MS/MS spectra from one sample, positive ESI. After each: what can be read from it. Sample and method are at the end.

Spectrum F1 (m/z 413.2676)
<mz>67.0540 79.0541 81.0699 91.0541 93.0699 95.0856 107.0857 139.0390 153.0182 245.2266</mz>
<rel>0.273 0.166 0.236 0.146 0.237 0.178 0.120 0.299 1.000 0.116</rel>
<annotation>"C5H7+" "C6H7+" "C6H9+" "C7H7+" "C7H9+" "C7H11+" "C8H11+" "C7H7O3+" "C7H5O4+" "C18H29+"</annotation>
Ion formula C26H37O4+; adduct and structure open. Retention 10.9 min.

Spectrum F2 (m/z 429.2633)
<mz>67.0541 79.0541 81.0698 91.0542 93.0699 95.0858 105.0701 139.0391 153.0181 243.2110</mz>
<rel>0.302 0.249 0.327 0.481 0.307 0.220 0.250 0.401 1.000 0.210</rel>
<annotation>"C5H7+" "C6H7+" "C6H9+" "C7H7+" "C7H9+" "C7H11+" "C8H9+" "C7H7O3+" "C7H5O4+" "C18H27+"</annotation>
Ion formula C26H37O5+; adduct and structure open. Retention 9.9 min.

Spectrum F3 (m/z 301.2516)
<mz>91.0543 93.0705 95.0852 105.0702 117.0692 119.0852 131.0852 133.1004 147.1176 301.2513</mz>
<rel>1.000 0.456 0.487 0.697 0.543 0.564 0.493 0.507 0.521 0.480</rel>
<annotation>"C7H7+" "C7H9+" "C7H11+" "C8H9+" "C9H9+" "C9H11+" "C10H11+" "C10H13+" "C11H15+" "C21H33O+ (precursor)"</annotation>
Ion formula C21H33O+; adduct and structure open. Retention 10.0 min.
Possible structures (probability): henicosa-6,9,12,15,18-pentaen-2-one, CCC=CCC=CCC=CCC=CCC=CCCCC(C)=O as [M+H]+, p=0.41; 17-hydroxyhenicosa-6,9,12,15-tetraen-2-one, CCCCC(O)C=CCC=CCC=CCC=CCCCC(C)=O as [M+H-H2O]+, p=0.04; not listed, p=0.55

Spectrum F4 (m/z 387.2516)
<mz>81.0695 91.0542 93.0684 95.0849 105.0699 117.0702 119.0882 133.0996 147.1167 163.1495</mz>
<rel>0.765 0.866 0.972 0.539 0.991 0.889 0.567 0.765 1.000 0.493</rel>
<annotation>"C6H9+" "C7H7+" "" "C7H11+" "C8H9+" "C9H9+" "" "" "C11H15+" ""</annotation>
Ion formula C24H35O4+; adduct and structure open. Retention 9.5 min.
Possible structures for C24H34O4 [M+H]+ (probability): Bufalin, CC12CCC(O)CC1CCC1C2CCC2(C)C(c3ccc(=O)oc3)CCC12O, p=0.26; not listed, p=0.74

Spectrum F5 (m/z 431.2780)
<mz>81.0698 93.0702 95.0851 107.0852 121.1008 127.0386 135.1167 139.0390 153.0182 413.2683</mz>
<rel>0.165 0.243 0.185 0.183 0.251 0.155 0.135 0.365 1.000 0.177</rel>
<annotation>"C6H9+" "C7H9+" "C7H11+" "C8H11+" "C9H13+" "C6H7O3+" "C10H15+" "C7H7O3+" "C7H5O4+" "C26H37O4+ (H2O lost)"</annotation>
Ion formula C26H39O5+; adduct and structure open. Retention 10.0 min.

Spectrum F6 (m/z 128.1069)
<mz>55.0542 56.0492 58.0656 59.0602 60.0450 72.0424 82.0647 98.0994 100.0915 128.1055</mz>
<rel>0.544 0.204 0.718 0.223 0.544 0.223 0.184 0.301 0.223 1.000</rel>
<annotation>"C4H7+ (C3H7NO lost)" "C3H6N+ (C4H8O lost)" "C3H8N+ (C4H6O lost)" "" "C2H6NO+ (C5H8 lost)" "" "C5H8N+ (C2H6O lost)" "" "" "C7H14NO+ (precursor)"</annotation>
Ion formula C7H14NO+; adduct and structure open. Retention 12.9 min.
Possible structures for C7H13NO [M+H]+ (probability): N-Cyclohexylformamide, O=CNC1CCCCC1, p=0.12; not listed, p=0.88

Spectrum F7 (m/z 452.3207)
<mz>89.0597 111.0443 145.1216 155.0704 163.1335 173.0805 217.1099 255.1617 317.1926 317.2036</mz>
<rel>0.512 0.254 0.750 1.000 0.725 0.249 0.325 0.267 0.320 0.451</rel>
<annotation>"C4H9O2+" "C6H7O2+" "C8H17O2+" "C8H11O3+" "C8H19O3+" "C8H13O4+" "C13H15NO2+•" "" "" ""</annotation>
Ion formula C22H46NO8+; adduct and structure open. Retention 9.7 min.

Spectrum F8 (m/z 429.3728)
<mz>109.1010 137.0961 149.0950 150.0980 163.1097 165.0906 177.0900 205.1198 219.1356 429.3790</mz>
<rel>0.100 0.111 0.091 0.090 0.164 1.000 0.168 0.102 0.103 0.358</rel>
<annotation>"C8H13+" "C9H13O+" "C10H13O+" "" "" "C10H13O2+" "C11H13O2+" "" "" ""</annotation>
Ion formula C29H49O2+; adduct and structure open. Retention 12.3 min.

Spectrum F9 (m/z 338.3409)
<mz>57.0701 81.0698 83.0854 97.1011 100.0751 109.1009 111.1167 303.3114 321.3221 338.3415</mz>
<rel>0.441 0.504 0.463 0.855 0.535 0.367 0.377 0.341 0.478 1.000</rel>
<annotation>"C4H9+" "C6H9+" "C6H11+" "C7H13+" "C5H10NO+" "C8H13+" "C8H15+" "" "" "C22H44NO+ (precursor)"</annotation>
Ion formula C22H44NO+; adduct and structure open. Class: Fatty Acyls. Retention 10.5 min.

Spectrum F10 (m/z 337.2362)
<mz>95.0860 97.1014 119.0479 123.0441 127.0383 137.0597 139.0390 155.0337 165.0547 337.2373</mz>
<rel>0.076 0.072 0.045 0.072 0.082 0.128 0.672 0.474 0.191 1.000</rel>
<annotation>"C7H11+" "C7H13+" "" "C7H7O2+" "C6H7O3+" "C8H9O2+" "C7H7O3+" "C7H7O4+" "C9H9O3+" "C20H33O4+ (precursor)"</annotation>
Ion formula C20H33O4+; adduct and structure open. Class: Organooxygen compounds. Retention 10.7 min.

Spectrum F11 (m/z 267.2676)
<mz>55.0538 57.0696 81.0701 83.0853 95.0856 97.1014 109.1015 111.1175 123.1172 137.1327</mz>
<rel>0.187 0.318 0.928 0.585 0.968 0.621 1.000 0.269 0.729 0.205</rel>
<annotation>"C4H7+" "C4H9+" "C6H9+" "C6H11+" "C7H11+" "C7H13+" "C8H13+" "C8H15+" "C9H15+" "C10H17+"</annotation>
Ion formula C18H35O+; adduct and structure open. Retention 10.1 min.

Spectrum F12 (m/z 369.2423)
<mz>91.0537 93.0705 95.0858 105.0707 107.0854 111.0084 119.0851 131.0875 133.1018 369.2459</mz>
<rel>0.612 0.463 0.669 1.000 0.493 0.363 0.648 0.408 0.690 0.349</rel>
<annotation>"C7H7+" "C7H9+" "C7H11+" "C8H9+" "C8H11+" "C5H3O3+" "C9H11+" "" "C10H13+" "C24H33O3+ (precursor)"</annotation>
Ion formula C24H33O3+; adduct and structure open. Retention 10.4 min.

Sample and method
Species: Dictyotales
Instrument: UHPLC-ESI-MS qTof
Preparation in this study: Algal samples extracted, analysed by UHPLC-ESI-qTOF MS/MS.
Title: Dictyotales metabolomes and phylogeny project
